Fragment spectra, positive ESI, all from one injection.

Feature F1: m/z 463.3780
139.0746 5 C8H11O2+
177.0900 28 C11H13O2+
179.0701 5 C10H11O3+
385.3461 4 C27H45O+
399.3619 14 C28H47O+
403.3554 17 C27H47O2+
417.3736 14 C28H49O2+
427.3580 20 C29H47O2+
445.3676 90 C29H49O3+
463.3781 100 C29H51O4+ precursor
Result: Likely formula C29H50O4 ([M+H]+, ion C29H51O4+). Observed at 207 s.
Structure candidates for C29H50O4 [M+H]+, most likely first: CC1=C(C)C(=O)C2(CCC(C)(O)CCCC(C)CCCC(C)CCCC(C)C)OC2(C)C1=O (0.12); Alpha-Tocospiro A, CC(=O)C1(O)C(C)=C(C)C(=O)C12CCC(C)(CCCC(C)CCCC(C)CCCC(C)C)O2 (0.11); CC1=C(CCC(C)(O)CCCC(C)CCCC(C)CCCC(C)C)C(=O)C2(C)OC2(C)C1=O (0.11); CC(=O)C12OC(C)(CCCC(C)CCCC(C)CCCC(C)C)CCC1(O)C(=O)C(C)=C2C (0.05); CC1=C2CCC(C)(CCCC(C)CCCC(C)CCCC(C)C)OC23OC3(C)C(C)(O)C1=O (0.03); something else (0.58)

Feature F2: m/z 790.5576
184.0730 18 C5H15NO4P+
772.5485 24 C42H79NO9P+
790.5599 100 C42H81NO10P+ precursor
Result: The ion is C42H81NO10P+. Likely class: Glycerophospholipids. Observed at 213 s.

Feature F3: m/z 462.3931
151.0751 9 C9H11O2+
165.0904 7 C10H13O2+
166.0862 8 C9H12NO2+
203.1064 10 C13H15O2+
268.1436 9
427.3593 14 C29H47O2+
444.3839 100 C29H50NO2+
445.3677 5 C29H49O3+
462.3940 94 C29H52NO3+ precursor
Result: Best ion formula, uncertain: C29H52NO3+. Observed at 249 s.

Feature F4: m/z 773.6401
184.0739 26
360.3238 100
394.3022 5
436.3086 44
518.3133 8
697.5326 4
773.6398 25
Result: Not annotated. Observed at 275 s.

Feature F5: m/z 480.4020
297.0860 14
299.0599 11
337.3435 24
385.3376 12
385.3574 10
399.3611 25 C28H47O+
403.3551 25 C27H47O2+
417.3705 10 C28H49O2+
427.3630 14
439.3671 12
445.3653 68 C29H49O3+
445.3860 11
463.3794 100 C29H51O4+
463.4122 21
Result: Likely formula C29H50O4 ([M+NH4]+, ion C29H54NO4+). Observed at 294 s.
Structure candidates for C29H50O4 [M+NH4]+, most likely first: Alpha-Tocospiro A, CC(=O)C1(O)C(C)=C(C)C(=O)C12CCC(C)(CCCC(C)CCCC(C)CCCC(C)C)O2 (0.11); CC(=O)C12OC(C)(CCCC(C)CCCC(C)CCCC(C)C)CCC1(O)C(=O)C(C)=C2C (0.07); something else (0.82)

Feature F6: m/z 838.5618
339.2899 100 C21H39O3+
385.2742 77
649.5186 4
803.5214 11 C46H76O9P+
821.5355 31 C46H78O10P+
838.5618 37 C46H81NO10P+ precursor
Result: Best ion formula, uncertain: C46H81NO10P+. Observed at 304 s.

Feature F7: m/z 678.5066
184.0732 54 C5H15NO4P+
427.0190 6
445.0289 8
487.0762 3
578.4360 14 C34H61NO4P+
599.5023 15
603.0314 7
616.4579 2
618.1829 7
621.0431 15
634.1900 6
634.4390 3
634.4863 25
678.5105 100 C36H73NO8P+ precursor
Result: Fragments are those of a phosphatidylcholine. Mass fits PC 28:0, C36H72NO8P, as [M+H]+. Observed at 318 s.

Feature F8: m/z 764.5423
184.0737 5
575.5041 100 C37H67O4+
625.5220 17
747.5174 6 C40H76O10P+
760.5168 16
760.5846 34
764.5338 29
Result: Level 3: PG 34:2 | C40H75O10P | [M+NH4]+. Observed at 323 s.

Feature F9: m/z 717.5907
184.0736 100 C5H15NO4P+
703.5777 51 C39H80N2O6P+
717.5882 24 C40H82N2O6P+ precursor
Result: Fragments are those of a sphingomyelin. Mass fits SM 35:1;O2, C40H81N2O6P, as [M+H]+. Observed at 347 s.

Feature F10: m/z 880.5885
184.0724 5
603.5355 100 C39H71O4+
792.5540 4
833.5792 6
858.5259 20
858.5918 9
863.5623 14 C45H84O13P+
880.5876 34 C45H87NO13P+ precursor
Result: Fragments are those of a phosphatidylinositol. Mass fits PI 36:2, C45H83O13P, as [M+NH4]+. Only the total of carbons and double bonds is known. Observed at 351 s.

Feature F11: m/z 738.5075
184.0727 12 C5H15NO4P+
311.2595 7 C19H35O3+
542.4918 25 C36H64NO2+
597.4890 83 C39H65O4+
666.4854 35 C38H69NO6P+
725.5598 100
738.5146 94 C41H73NO8P+ precursor
Result: The ion is best explained as C41H73NO8P+. Observed at 352 s.

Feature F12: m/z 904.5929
341.3070 8 C21H41O3+
627.5364 100 C41H71O4+
806.5729 9
887.5689 16 C47H84O13P+
904.5835 12 C47H87NO13P+ precursor
Result: phosphatidylinositol; PI 38:4; C47H83O13P; [M+NH4]+. Observed at 353 s.

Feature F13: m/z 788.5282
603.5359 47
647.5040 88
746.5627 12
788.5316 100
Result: No annotation. Observed at 357 s.

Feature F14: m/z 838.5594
184.0738 10 C5H15NO4P+
653.5497 100
780.5549 17 C44H79NO8P+
832.5884 24
838.5600 63 C46H81NO10P+ precursor
Result: Likely formula C46H80NO10P ([M+H]+, ion C46H81NO10P+). Likely class: Glycerophospholipids. Observed at 358 s.

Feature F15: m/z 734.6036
184.0734 100 C5H15NO4P+
185.0763 32
186.0776 13
730.5956 5
732.2397 6
Result: Level 3: PC O-33:0 | C41H84NO7P | [M+H]+. Observed at 365 s.

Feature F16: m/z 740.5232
184.0732 6 C5H15NO4P+
599.5041 100 C39H67O4+
734.5635 10
740.5264 71 C41H75NO8P+ precursor
Result: The ion is C41H75NO8P+. Likely class: Glycerophospholipids. Observed at 365 s.

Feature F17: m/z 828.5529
623.5055 2
645.4872 17
769.4802 18 C43H71NaO8P+
770.5715 1
788.5482 1
789.0374 1
825.5461 1
828.5551 100 C46H80NNaO8P+ precursor
Result: Likely formula C46H80NO8P ([M+Na]+, ion C46H80NNaO8P+). Likely class: Glycerophospholipids. Observed at 368 s.

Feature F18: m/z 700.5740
252.2713 6
264.2697 65 C18H34N+
282.2799 8 C18H36NO+
502.4973 14 C34H64NO+
520.5094 51 C34H66NO2+
538.5230 10 C34H68NO3+
682.5615 100 C40H76NO7+
700.5746 34 C40H78NO8+ precursor
Result: Level 3: HexCer 18:1;O2/16:0 | C40H77NO8 | [M+H]+. Observed at 369 s.

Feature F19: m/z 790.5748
184.0734 92 C5H15NO4P+
185.0764 14
649.5165 5
783.5726 55
790.5753 100 C46H81NO7P+ precursor
Result: Lipid: PC O-38:7 (C46H80NO7P, [M+H]+). Observed at 373 s.

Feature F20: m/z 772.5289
184.0731 19 C5H15NO4P+
185.0760 5
385.2738 44
388.2610 21 C20H39NO4P+
508.2821 2 C27H43NO6P+
631.5079 13 C43H67O3+
759.5711 11
772.5278 100 C45H75NO7P+ precursor
Result: The ion is C45H75NO7P+. Likely class: Glycerophospholipids. Observed at 375 s.

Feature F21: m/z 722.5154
184.0727 6 C5H15NO4P+
185.0765 2
266.2841 1 C18H36N+
279.2664 1
359.2585 33 C23H35O3+
361.2748 1 C23H37O3+
364.2614 18
482.2653 2 C25H41NO6P+
581.4942 10 C39H65O3+
722.5162 100 C41H73NO7P+ precursor
Result: The ion is C41H73NO7P+. Likely class: Glycerophospholipids. Observed at 379 s.

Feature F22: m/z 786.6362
184.0741 100 C5H15NO4P+
185.0770 32
186.0787 13
783.5760 22
784.1048 7
Result: The ion is best explained as C45H89NO7P+. Observed at 385 s.

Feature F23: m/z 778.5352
184.0737 20 C5H15NO4P+
637.5197 100 C42H69O4+
772.5856 81
778.5410 92 C44H77NO8P+ precursor
Result: The ion is C44H77NO8P+. Likely class: Glycerophospholipids. Observed at 391 s.

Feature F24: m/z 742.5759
184.0731 39 C5H15NO4P+
502.3286 3 C26H49NO6P+
601.5191 17 C39H69O4+
740.2255 3
742.5729 100 C42H81NO7P+ precursor
Result: Lipid: PC O-34:3 (C42H80NO7P, [M+H]+). Observed at 395 s.

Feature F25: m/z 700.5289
279.2685 2 C19H35O+
311.2578 3 C19H35O3+
313.2731 12 C19H37O3+
337.2737 49 C21H37O3+
364.2613 23
388.2606 7 C20H39NO4P+
460.2807 3 C23H43NO6P+
559.5087 16 C37H67O3+
583.5081 6
682.5159 2 C39H73NO6P+
700.5281 100 C39H75NO7P+ precursor
Result: The ion is C39H75NO7P+. Likely class: Glycerophospholipids. Observed at 402 s.

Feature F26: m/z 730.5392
184.0731 23 C5H15NO4P+
550.5478 4
561.5222 6 C37H69O3+
589.5202 100 C38H69O4+
702.5379 22
712.6027 12
Result: The ion is C40H77NO8P+. Likely class: Glycerophospholipids. Observed at 405 s.

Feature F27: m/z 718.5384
184.0735 5 C5H15NO4P+
264.2692 8 C18H34N+
520.5093 12 C34H66NO2+
577.5199 100 C37H69O4+
718.5442 67 C39H77NO8P+ precursor
Result: The ion is C39H77NO8P+. Likely class: Glycerophospholipids. Observed at 409 s.

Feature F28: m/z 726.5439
337.2751 41 C21H37O3+
339.2909 7 C21H39O3+
388.2611 4
390.2782 22
460.2841 3 C23H43NO6P+
577.5208 39 C37H69O4+
585.5260 16 C39H69O3+
708.5321 2 C41H75NO6P+
718.5490 18
726.5450 100 C41H77NO7P+ precursor
Result: Likely formula C41H76NO7P ([M+H]+, ion C41H77NO7P+). Likely class: Glycerophospholipids. Observed at 410 s.

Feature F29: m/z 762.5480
184.0737 12 C5H15NO4P+
185.0768 3
378.2779 25
385.2747 53 C25H37O3+
508.2821 4 C27H43NO6P+
621.5242 14 C42H69O3+
744.5326 3 C44H75NO6P+
748.5867 7
756.5904 8
762.5538 100
Result: Level 4: C44H77NO7P+. Observed at 410 s.

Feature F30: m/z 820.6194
184.0735 39 C5H15NO4P+
378.2769 4
385.2772 19 C28H35N+•
416.2895 4
651.5351 12
659.5431 4 C45H71O3+
762.5612 44 C45H79O7P+•
783.5854 12
784.5818 9 C48H81O6P+•
798.5481 11
798.6019 53
800.5530 9
800.6084 29
820.6193 100 C48H87NO7P+ precursor
Result: Level 3: PC O-40:6 | C48H86NO7P | [M+H]+. Observed at 411 s.

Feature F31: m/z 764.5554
184.0746 7
378.2777 16
387.2906 39 C25H39O3+
603.5364 75 C39H71O4+
623.5388 15
744.5868 8
764.5601 100 C44H79NO7P+ precursor
Result: The ion is C44H79NO7P+. Likely class: Glycerophospholipids. Observed at 418 s.

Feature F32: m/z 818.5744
184.0745 100 C5H15NO4P+
677.5505 19 C45H73O4+
760.5867 23
812.6162 45
Result: The ion is C47H81NO8P+. Likely class: Glycerophospholipids. Observed at 418 s.

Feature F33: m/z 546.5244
250.2533 6 C17H32N+
262.2543 63 C18H32N+
264.2682 7 C18H34N+
280.2659 7
528.5179 11 C36H66NO+
546.5251 100 C36H68NO2+ precursor
Result: The ion is C36H68NO2+. Likely class: Fatty Acyls. Observed at 419 s.

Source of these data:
Organism: Rattus norvegicus
Preparation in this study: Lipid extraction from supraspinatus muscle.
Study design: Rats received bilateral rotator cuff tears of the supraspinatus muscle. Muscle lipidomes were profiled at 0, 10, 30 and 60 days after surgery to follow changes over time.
Run details: health: rotator cuff tear; setting: right shoulder; time: 10 days after surgery; material: supraspinatus muscle
Title: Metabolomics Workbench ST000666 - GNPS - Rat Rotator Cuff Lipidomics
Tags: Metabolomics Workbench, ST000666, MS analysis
